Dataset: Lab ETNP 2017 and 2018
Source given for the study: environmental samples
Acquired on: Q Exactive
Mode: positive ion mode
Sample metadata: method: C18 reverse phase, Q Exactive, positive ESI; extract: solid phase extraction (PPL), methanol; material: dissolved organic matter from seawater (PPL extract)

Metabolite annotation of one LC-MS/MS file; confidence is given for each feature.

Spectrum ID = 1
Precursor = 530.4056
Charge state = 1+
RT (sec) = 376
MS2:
87.0441(87) = C4H7O2+
89.0597(51)
121.0648(43) = C8H9O+
133.0859(77)
161.0961(54) = C11H13O+
181.1223(72) = C11H17O2+
233.1901(100) = C16H25O+
249.1485(62) = C15H21O3+
267.1592(34) = C15H23O4+
277.2163(49) = C18H29O2+
//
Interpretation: Ion formula C29H56NO7+; adduct and structure open. Confidence 0.99.

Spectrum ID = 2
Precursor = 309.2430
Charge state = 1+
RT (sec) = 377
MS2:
79.0545(21) = C6H7+
81.0700(22) = C6H9+
93.0701(23) = C7H9+
95.0491(23) = C6H7O+
95.0856(22) = C7H11+
107.0855(27) = C8H11+
109.1011(22) = C8H13+
133.1012(35) = C10H13+
151.1118(25) = C10H15O+
277.2165(100) = C18H29O2+ loss of CH4O
//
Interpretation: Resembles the [M+H]+ spectrum of FA 18:3;O (m/z 295.2268); the precursor differs by +CH2. Formula C19H32O3, [M+H]+. Treat the relationship as a lead only.

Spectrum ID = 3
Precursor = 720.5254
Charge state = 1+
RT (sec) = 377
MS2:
87.0441(69) = C4H7O2+
89.0598(45)
121.0649(23) = C8H9O+
131.0704(33) = C6H11O3+
133.0860(33)
147.0805(31) = C10H11O+
165.0910(16) = C10H13O2+
175.0966(16) = C8H15O4+
233.1900(56) = C16H25O+
277.2163(100) = C18H29O2+
//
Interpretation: Ion C38H74NO11+, likely [M+NH4]+ of C38H70O11; structure open. Confidence 0.93.

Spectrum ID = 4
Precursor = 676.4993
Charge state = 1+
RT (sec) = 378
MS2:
87.0441(66) = C4H7O2+
89.0597(67)
121.0647(36) = C8H9O+
131.0702(45) = C6H11O3+
133.0859(53)
233.1901(100) = C16H25O+
269.1748(32) = C15H25O4+
277.2163(66) = C18H29O2+
321.2425(28) = C20H33O3+
355.2114(29) = C19H31O6+
//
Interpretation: Ion C36H70NO10+, likely [M+NH4]+ of C36H66O10; structure open. Confidence 0.94.
Possible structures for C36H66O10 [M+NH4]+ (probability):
- CCCCCCCCCCCCc1ccc(OCCOCCOCCOCCOCCOCCOCCOCCOCCO)cc1: 0.07
- CCCCOCCOCCOCCOCCOCCOCCOCCOCCOCCOc1ccc(C(C)(C)CC(C)(C)C)cc1 (in silico): 0.05
- CCCCCCCCc1ccc(OCCOCCOCCOCCOCCOCCOCCOCCOCCOCCCC)cc1: 0.04
- none of these: 0.84

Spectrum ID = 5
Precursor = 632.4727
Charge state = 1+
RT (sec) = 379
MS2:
87.0441(48) = C4H7O2+
89.0598(57)
133.0860(24)
149.0962(22) = C10H13O+
161.0962(21) = C11H13O+
205.1224(28) = C13H17O2+
225.1486(36) = C13H21O3+
233.1902(36) = C16H25O+
277.2163(100) = C18H29O2+
311.1853(38) = C17H27O5+
//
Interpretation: Ion C34H66NO9+, likely [M+NH4]+ of C34H62O9; structure open. Confidence 0.98.

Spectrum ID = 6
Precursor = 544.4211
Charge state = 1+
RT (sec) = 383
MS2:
101.0598(17) = C5H9O2+
147.0805(8) = C10H11O+
149.0964(11) = C10H13O+
161.0965(13) = C11H13O+
165.0912(15) = C10H13O2+
205.1224(22) = C13H17O2+
223.1330(10) = C13H19O3+
233.1904(15) = C16H25O+
277.2163(100) = C18H29O2+
281.1752(9) = C16H25O4+
//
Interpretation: Ion C30H58NO7+, likely [M+NH4]+ of C30H54O7; structure open. Confidence 0.94.

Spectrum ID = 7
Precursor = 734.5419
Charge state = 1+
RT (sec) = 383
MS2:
87.0441(63) = C4H7O2+
89.0598(62)
121.0648(39) = C8H9O+
131.0703(44) = C6H11O3+
133.0860(53)
147.0804(33) = C10H11O+
233.1903(100) = C16H25O+
269.1747(35) = C15H25O4+
277.2163(68) = C18H29O2+
355.2118(29) = C19H31O6+
//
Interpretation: Ion C39H76NO11+, likely [M+NH4]+ of C39H72O11; structure open. Confidence 0.93.

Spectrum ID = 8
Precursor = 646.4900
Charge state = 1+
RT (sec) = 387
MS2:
87.0441(98) = C4H7O2+
89.0597(63)
121.0650(35) = C8H9O+
133.0859(97)
161.0961(52) = C11H13O+
181.1224(100) = C11H17O2+
233.1901(90) = C16H25O+
249.1488(74) = C15H21O3+
267.1591(32) = C15H23O4+
277.2163(48) = C18H29O2+
//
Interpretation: Ion C35H68NO9+, likely [M+NH4]+ of C35H64O9; structure open. Confidence 0.92.

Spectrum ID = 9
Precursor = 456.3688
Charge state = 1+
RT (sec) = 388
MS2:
109.1012(5) = C8H13+
135.0804(16) = C9H11O+
175.1115(4) = C12H15O+
193.1228(9) = C12H17O2+
247.2059(100) = C17H27O+
305.2470(11)
439.3409(6) = C26H47O5+ loss of NH3
//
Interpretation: Ion formula C26H50NO5+; adduct and structure open. Confidence 0.96.

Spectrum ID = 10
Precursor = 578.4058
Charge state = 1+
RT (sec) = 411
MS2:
95.0854(5) = C7H11+
133.1012(4) = C10H13+
156.1021(9) = C8H14NO2+
280.1919(5) = C16H26NO3+
294.2064(5) = C17H28NO3+
482.3652(5) = C31H48NO3+ loss of C2H8O4
500.3715(11)
518.3833(11) = C31H52NO5+ loss of C2H4O2
560.3962(12) = C33H54NO6+ loss of H2O
578.4045(100) = precursor
//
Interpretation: Ion formula probably C33H56NO7+. Confidence 0.69.
Possible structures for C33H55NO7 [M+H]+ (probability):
- Capsicastrine, CC1CCC(C(C)C2C(O)CC3C4CC=C5CC(OC6OC(CO)C(O)C(O)C6O)CCC5(C)C4CCC32C)NC1: 0.38
- none of these: 0.62
